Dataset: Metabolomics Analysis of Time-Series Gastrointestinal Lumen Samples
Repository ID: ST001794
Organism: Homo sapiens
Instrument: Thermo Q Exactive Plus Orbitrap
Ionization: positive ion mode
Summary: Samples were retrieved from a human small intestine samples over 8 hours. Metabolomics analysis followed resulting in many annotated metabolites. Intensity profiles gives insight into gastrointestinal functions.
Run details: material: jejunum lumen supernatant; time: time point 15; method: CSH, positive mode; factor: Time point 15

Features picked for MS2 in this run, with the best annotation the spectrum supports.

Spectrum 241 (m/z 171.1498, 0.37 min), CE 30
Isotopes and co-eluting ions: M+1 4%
m/z 171.150=100[C9H19N2O+ precursor] 89.071=70[C3H9N2O+ (C6H10 lost)] 72.045=40[C3H6NO+ (C6H13N lost)]
Best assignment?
Likely formula C9H18N2O ([M+H]+, ion C9H19N2O+).
Structure candidates for C9H18N2O [M+H]+, most likely first: 3-Cyclohexyl-1,1-dimethylurea, CN(C)C(=O)NC1CCCCC1: 23% | something else: 77%

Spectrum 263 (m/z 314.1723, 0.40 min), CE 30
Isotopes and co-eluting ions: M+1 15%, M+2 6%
m/z 296.136=4 269.114=100[C12H17N2O5+ (C2H7N lost)] 251.951=4 211.109=52[C10H15N2O3+] 209.080=5 196.831=15 103.039=4[C4H7O3+]
Best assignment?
Level 4: C14H23N3O5 | [M+H]+.

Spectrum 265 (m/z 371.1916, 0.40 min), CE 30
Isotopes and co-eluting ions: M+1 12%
m/z 371.192=100[C14H28N4NaO6+ precursor] 311.159=73[C13H24N2NaO5+ (CH4N2O lost)] 268.153=19[C12H23NNaO4+]
Annotation?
Composition C14H28N4NaO6+; not identified further.
